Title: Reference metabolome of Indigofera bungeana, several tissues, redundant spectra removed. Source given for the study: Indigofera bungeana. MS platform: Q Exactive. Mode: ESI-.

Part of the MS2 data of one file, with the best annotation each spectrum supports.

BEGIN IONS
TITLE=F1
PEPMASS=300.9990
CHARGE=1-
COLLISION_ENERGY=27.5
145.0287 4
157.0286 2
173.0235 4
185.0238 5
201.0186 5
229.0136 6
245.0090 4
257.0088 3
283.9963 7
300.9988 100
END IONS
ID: C14H6O8, seen as [M-H]-. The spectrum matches Ellagic acid, O=c1oc2c(O)c(O)cc3c(=O)oc4c(O)c(O)cc1c4c23 (MSI level 2). No standard was run, so an isomer is possible. Belongs to Phenylpropanoids and polyketides > Tannins.

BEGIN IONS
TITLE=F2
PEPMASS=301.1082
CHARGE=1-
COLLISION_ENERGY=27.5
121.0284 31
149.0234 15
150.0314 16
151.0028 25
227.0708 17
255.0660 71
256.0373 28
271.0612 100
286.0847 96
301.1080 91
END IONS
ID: Peaks explained: 271.0612 C15H11O5-, 255.0660 C15H11O4-, 227.0708 C14H11O3-. Ion formula C17H17O5-; adduct and structure open. (p = 1.00)

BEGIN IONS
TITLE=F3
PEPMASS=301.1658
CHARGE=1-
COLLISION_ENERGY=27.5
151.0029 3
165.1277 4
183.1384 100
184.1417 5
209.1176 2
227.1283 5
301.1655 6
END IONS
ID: C15H25O6-; most likely C15H26O6 as [M-H]-. No structure assigned. (p = 0.99)

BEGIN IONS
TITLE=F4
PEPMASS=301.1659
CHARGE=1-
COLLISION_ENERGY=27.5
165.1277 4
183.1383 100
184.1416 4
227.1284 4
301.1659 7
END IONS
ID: Peaks explained: 227.1284 C12H19O4-, 183.1383 C11H19O2-. C15H25O6-; most likely C15H26O6 as [M-H]-. No structure assigned. (p = 0.99)

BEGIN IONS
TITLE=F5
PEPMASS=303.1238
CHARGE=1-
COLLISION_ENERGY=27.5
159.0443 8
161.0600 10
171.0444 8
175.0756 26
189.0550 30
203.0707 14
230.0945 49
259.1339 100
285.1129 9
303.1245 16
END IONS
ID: Assigned ions: 259.1339 C16H19O3-, 189.0550 C11H9O3-. C17H19O5-; most likely C17H20O5 as [M-H]-. No structure assigned. (p = 1.00)

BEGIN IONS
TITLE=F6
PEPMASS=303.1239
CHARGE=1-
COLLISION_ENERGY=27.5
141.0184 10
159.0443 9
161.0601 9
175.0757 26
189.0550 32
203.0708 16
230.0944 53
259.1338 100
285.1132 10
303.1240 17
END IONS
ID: Main product ions: 259.1338 C16H19O3-, 203.0708 C12H11O3-, 189.0550 C11H9O3-, 175.0757 C11H11O2-. C17H19O5-; most likely C17H20O5 as [M-H]-. No structure assigned. (p = 1.00)

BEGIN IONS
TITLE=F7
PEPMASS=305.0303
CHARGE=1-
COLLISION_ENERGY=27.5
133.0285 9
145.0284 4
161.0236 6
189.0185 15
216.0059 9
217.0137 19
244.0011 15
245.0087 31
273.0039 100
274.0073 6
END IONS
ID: Ion formula C14H9O8-; adduct and structure open. (p = 1.00)

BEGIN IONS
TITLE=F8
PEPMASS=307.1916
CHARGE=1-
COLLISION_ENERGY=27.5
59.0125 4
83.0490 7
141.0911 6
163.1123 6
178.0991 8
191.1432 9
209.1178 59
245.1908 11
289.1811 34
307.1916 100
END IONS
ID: Main product ions: 289.1811 C18H25O3-, 245.1908 C17H25O-, 209.1178 C12H17O3-. Ion formula C18H27O4-; adduct and structure open. (p = 1.00)

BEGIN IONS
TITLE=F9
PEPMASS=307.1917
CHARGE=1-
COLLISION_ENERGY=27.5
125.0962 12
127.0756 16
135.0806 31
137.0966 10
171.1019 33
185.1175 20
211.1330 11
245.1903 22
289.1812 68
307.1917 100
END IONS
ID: Fragments: 289.1812 C18H25O3-, 245.1903 C17H25O-, 185.1175 C10H17O3-, 171.1019 C9H15O3-, 135.0806 C9H11O-, 127.0756 C7H11O2-. Ion formula C18H27O4-; adduct and structure open. (p = 1.00)

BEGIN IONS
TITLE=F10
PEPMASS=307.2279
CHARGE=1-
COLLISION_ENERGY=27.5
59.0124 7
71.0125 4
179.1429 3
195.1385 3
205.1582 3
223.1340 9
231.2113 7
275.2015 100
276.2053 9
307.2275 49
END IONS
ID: C19H31O3-; most likely C19H32O3 as [M-H]-. No structure assigned. Likely class: Fatty Acyls. (p = 0.98).
Structure candidates for C19H32O3 [M-H]-, most likely first: 13-methoxyoctadeca-9,11,15-trienoic acid, CCC=CCC(C=CC=CCCCCCCCC(=O)O)OC, p=0.34 | CCCCCC=CC(C=CCC=CCCCCC(=O)O)OC, p=0.11 | 9-methoxyoctadeca-10,12,15-trienoic acid, CCC=CCC=CC=CC(CCCCCCCC(=O)O)OC, p=0.06 | other, p=0.49

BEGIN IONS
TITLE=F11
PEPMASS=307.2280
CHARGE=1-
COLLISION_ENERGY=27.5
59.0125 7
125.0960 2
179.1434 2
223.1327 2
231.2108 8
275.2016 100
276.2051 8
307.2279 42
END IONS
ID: C19H31O3-; most likely C19H32O3 as [M-H]-. No structure assigned. Likely class: Fatty Acyls. (p = 0.98).
Structure candidates for C19H32O3 [M-H]-, most likely first: 13-methoxyoctadeca-9,11,15-trienoic acid, CCC=CCC(C=CC=CCCCCCCCC(=O)O)OC, p=0.34 | CCCCCC=CC(C=CCC=CCCCCC(=O)O)OC, p=0.11 | 9-methoxyoctadeca-10,12,15-trienoic acid, CCC=CCC=CC=CC(CCCCCCCC(=O)O)OC, p=0.06 | other, p=0.49

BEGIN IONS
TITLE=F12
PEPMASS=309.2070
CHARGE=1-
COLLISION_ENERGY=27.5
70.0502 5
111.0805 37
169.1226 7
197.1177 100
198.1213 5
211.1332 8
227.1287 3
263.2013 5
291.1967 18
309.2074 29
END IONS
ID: Peaks explained: 291.1967 C18H27O3-, 197.1177 C11H17O3-. Ion formula C18H29O4-; adduct and structure open. (p = 1.00)

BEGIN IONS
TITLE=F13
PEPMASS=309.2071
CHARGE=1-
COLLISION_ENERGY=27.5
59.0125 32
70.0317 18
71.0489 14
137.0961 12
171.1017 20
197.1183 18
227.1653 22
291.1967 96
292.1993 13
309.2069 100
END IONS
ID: Assigned ions: 291.1967 C18H27O3-, 227.1653 C13H23O3-, 197.1183 C11H17O3-. Ion formula C18H29O4-; adduct and structure open. (p = 1.00)

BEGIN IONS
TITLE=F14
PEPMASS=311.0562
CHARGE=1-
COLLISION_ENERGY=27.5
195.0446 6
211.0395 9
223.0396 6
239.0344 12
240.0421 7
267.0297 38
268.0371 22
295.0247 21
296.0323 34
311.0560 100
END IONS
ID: Peaks explained: 211.0395 C13H7O3-, 195.0446 C13H7O2-. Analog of 3'-Methoxydaidzein (COc1cc(-c2coc3cc(O)ccc3c2=O)ccc1O); mass difference +27.9949, +CO. 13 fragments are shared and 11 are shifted. So [M-H]- of C17H12O6. Treat the relationship as a lead only.

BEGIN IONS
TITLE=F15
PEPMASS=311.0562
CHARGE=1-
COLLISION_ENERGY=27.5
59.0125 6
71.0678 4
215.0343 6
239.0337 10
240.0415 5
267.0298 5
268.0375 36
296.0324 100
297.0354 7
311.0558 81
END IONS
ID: C17H11O6-; most likely C17H12O6 as [M-H]-. No structure assigned. (p = 0.99)

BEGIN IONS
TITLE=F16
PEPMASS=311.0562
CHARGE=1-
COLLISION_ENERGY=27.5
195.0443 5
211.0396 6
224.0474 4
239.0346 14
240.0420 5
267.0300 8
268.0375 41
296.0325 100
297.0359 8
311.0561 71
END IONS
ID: Fragment formulas: 211.0396 C13H7O3-, 195.0443 C13H7O2-. C17H11O6-; most likely C17H12O6 as [M-H]-. No structure assigned. (p = 1.00)

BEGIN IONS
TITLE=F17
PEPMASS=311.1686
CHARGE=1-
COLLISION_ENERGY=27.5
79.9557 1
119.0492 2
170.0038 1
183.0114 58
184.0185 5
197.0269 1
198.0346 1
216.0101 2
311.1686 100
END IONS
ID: C17H27O3S-; most likely C17H28O3S as [M-H]-. No structure assigned. Likely class: Benzene and substituted derivatives. (p = 0.99).
Structure candidates for C17H28O3S [M-H]-, most likely first: 4-undecan-3-ylbenzenesulfonic acid, CCCCCCCCC(CC)c1ccc(S(=O)(=O)O)cc1, p=0.13 | 4-undecan-6-ylbenzenesulfonic acid, CCCCCC(CCCCC)c1ccc(S(=O)(=O)O)cc1, p=0.11 | C11-LAS, CCCCCCC(CCCC)c1ccc(S(=O)(=O)O)cc1, p=0.07 | 4-undecan-2-ylbenzenesulfonic acid, CCCCCCCCCC(C)c1ccc(S(=O)(=O)O)cc1, p=0.07 | other, p=0.62

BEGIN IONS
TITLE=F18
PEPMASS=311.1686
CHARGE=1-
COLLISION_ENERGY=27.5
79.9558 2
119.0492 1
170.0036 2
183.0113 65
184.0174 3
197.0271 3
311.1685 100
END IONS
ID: Fragments: 197.0271 C9H9O3S-, 183.0113 C8H7O3S-. C17H27O3S-; most likely C17H28O3S as [M-H]-. No structure assigned. Likely class: Benzene and substituted derivatives. (p = 0.99).
Structure candidates for C17H28O3S [M-H]-, most likely first: 4-undecan-3-ylbenzenesulfonic acid, CCCCCCCCC(CC)c1ccc(S(=O)(=O)O)cc1, p=0.13 | 4-undecan-6-ylbenzenesulfonic acid, CCCCCC(CCCCC)c1ccc(S(=O)(=O)O)cc1, p=0.11 | C11-LAS, CCCCCCC(CCCC)c1ccc(S(=O)(=O)O)cc1, p=0.07 | 4-undecan-2-ylbenzenesulfonic acid, CCCCCCCCCC(C)c1ccc(S(=O)(=O)O)cc1, p=0.07 | other, p=0.62

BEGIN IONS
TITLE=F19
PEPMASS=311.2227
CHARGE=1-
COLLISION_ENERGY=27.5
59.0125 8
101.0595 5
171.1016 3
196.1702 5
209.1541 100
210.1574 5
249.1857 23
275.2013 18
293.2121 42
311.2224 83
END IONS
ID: Fragments: 293.2121 C18H29O3-, 209.1541 C13H21O2-. Ion formula C18H31O4-; adduct and structure open. (p = 1.00)

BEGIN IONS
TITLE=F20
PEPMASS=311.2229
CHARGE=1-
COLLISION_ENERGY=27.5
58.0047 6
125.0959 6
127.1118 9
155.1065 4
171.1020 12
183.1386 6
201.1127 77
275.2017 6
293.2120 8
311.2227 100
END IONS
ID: Assigned ions: 293.2120 C18H29O3-, 201.1127 C10H17O4-, 183.1386 C11H19O2-, 171.1020 C9H15O3-. Ion formula C18H31O4-; adduct and structure open. Likely class: Fatty Acyls. (p = 1.00)

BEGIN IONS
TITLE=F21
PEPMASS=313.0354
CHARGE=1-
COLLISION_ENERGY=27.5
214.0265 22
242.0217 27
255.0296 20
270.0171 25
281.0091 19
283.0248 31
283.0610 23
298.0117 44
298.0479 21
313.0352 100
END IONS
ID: Ion formula C16H9O7-; adduct and structure open. (p = 1.00)

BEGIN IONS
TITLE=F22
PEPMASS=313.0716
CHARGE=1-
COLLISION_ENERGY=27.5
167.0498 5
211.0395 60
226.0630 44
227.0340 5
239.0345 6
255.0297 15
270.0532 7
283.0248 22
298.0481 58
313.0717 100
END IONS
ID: Fragment formulas: 211.0395 C13H7O3-, 167.0498 C12H7O-. Ion formula C17H13O6-; adduct and structure open. (p = 1.00)

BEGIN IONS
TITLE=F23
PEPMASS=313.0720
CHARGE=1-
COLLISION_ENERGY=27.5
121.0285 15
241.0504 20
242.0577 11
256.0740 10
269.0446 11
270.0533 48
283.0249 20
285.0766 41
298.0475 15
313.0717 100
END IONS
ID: Assigned ions: 285.0766 C16H13O5-, 241.0504 C14H9O4-. C17H13O6-; most likely C17H14O6 as [M-H]-. No structure assigned. (p = 0.99)

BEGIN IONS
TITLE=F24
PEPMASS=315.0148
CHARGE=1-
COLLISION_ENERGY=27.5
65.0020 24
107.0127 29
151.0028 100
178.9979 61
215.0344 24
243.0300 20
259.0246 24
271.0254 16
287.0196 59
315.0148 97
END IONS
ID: Fragment formulas: 259.0246 C13H7O6-, 243.0300 C13H7O5-, 215.0344 C12H7O4-. C15H7O8-; most likely C15H8O8 as [M-H]-. No structure assigned. (p = 0.99).
Structure candidates for C15H8O8 [M-H]-, most likely first: O=C1C=C(c2oc3cc(O)cc(O)c3c(=O)c2O)C=C(O)C1=O, p=0.20 | O=C1C=CC(c2oc3cc(O)cc(O)c3c(=O)c2O)=C(O)C1=O, p=0.08 | other, p=0.72

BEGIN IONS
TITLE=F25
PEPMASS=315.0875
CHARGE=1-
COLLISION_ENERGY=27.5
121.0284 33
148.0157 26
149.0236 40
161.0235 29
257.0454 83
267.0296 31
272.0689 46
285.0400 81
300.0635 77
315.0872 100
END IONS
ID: Main product ions: 285.0400 C15H9O6-, 257.0454 C14H9O5-, 149.0236 C8H5O3-. Ion formula C17H15O6-; adduct and structure open. (p = 1.00)

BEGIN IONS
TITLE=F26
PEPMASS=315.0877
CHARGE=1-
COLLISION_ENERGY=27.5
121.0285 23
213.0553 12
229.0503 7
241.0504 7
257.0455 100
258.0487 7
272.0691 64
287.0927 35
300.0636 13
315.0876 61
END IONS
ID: Peaks explained: 287.0927 C16H15O5-, 257.0455 C14H9O5-. Ion formula C17H15O6-; adduct and structure open. (p = 0.98)

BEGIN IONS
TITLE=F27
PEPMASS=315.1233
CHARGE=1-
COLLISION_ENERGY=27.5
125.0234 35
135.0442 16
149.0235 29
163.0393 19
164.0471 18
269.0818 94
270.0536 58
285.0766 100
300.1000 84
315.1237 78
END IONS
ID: Assigned ions: 285.0766 C16H13O5-, 269.0818 C16H13O4-, 163.0393 C9H7O3-, 149.0235 C8H5O3-. C18H19O5-; most likely C18H20O5 as [M-H]-. No structure assigned. (p = 1.00)

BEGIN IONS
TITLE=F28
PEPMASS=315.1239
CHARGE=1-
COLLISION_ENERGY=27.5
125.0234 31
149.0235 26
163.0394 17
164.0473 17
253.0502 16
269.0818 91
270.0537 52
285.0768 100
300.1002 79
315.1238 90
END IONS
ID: Assigned ions: 285.0768 C16H13O5-, 269.0818 C16H13O4-. C18H19O5-; most likely C18H20O5 as [M-H]-. No structure assigned. (p = 1.00)

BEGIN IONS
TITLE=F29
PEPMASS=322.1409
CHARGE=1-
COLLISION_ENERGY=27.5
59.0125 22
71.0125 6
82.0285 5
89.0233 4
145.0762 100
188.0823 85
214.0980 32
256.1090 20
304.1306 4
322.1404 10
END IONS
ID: Assigned ions: 214.0980 C12H12N3O-, 188.0823 C10H10N3O-, 145.0762 C9H9N2-. C15H20N3O5-; most likely C15H21N3O5 as [M-H]-. No structure assigned. (p = 0.96)

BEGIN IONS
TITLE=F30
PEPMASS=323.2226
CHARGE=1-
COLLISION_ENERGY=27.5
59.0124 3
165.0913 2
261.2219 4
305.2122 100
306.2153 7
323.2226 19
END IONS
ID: C19H31O4-; most likely C19H32O4 as [M-H]-. No structure assigned. (p = 0.98)

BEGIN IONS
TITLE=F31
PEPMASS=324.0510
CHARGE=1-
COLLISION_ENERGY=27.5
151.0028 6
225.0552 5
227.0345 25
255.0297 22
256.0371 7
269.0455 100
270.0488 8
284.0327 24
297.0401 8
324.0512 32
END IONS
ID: Fragment formulas: 269.0455 C15H9O5-, 227.0345 C13H7O4-. C17H10NO6-; most likely C17H11NO6 as [M-H]-. No structure assigned. (p = 0.99)

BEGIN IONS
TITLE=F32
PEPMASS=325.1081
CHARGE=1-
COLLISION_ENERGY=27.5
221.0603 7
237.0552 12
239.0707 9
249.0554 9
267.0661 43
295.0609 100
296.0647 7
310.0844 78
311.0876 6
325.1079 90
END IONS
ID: Peaks explained: 295.0609 C17H11O5-, 267.0661 C16H11O4-. Ion formula C19H17O5-; adduct and structure open. (p = 1.00)

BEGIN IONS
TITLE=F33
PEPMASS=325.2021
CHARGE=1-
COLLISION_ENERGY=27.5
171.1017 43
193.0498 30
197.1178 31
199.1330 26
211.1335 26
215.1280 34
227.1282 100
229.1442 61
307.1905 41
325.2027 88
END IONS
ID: Main product ions: 229.1442 C12H21O4-, 227.1282 C12H19O4-, 211.1335 C12H19O3-, 197.1178 C11H17O3-. C18H29O5-; most likely C18H30O5 as [M-H]-. No structure assigned. Likely class: Fatty Acyls. (p = 0.93)

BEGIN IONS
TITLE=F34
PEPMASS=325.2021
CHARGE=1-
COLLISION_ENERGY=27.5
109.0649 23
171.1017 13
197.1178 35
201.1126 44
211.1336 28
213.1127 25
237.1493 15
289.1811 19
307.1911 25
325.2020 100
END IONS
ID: Fragments: 211.1336 C12H19O3-, 201.1126 C10H17O4-, 197.1178 C11H17O3-. C18H29O5-; most likely C18H30O5 as [M-H]-. No structure assigned. (p = 0.96)

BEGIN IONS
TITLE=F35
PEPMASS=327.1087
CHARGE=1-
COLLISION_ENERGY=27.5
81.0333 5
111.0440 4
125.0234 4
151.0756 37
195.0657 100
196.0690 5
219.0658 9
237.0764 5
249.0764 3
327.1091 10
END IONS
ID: Peaks explained: 219.0658 C12H11O4-, 195.0657 C10H11O4-, 151.0756 C9H11O2-. C15H19O8-; most likely C15H20O8 as [M-H]-. No structure assigned. (p = 0.99)

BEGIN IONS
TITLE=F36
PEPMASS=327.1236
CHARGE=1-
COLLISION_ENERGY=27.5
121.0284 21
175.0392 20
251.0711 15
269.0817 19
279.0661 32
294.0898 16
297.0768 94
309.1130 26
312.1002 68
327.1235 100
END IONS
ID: Fragment formulas: 297.0768 C17H13O5-, 279.0661 C17H11O4-. C19H19O5-; most likely C19H20O5 as [M-H]-. No structure assigned. (p = 1.00)

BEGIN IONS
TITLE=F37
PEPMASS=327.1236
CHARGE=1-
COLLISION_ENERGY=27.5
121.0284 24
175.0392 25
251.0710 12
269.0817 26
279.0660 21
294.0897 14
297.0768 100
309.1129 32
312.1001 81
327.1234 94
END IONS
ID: Main product ions: 309.1129 C19H17O4-, 297.0768 C17H13O5-, 279.0660 C17H11O4-, 269.0817 C16H13O4-, 251.0710 C16H11O3-, 175.0392 C10H7O3-. C19H19O5-; most likely C19H20O5 as [M-H]-. No structure assigned. (p = 1.00)

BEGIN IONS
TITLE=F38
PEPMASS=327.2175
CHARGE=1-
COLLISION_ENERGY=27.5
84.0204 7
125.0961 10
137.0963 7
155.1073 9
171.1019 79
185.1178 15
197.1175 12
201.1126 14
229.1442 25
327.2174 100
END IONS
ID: Peaks explained: 229.1442 C12H21O4-, 201.1126 C10H17O4-, 197.1175 C11H17O3-, 185.1178 C10H17O3-, 171.1019 C9H15O3-, 155.1073 C9H15O2-. C18H31O5-; most likely C18H32O5 as [M-H]-. No structure assigned. (p = 0.95)
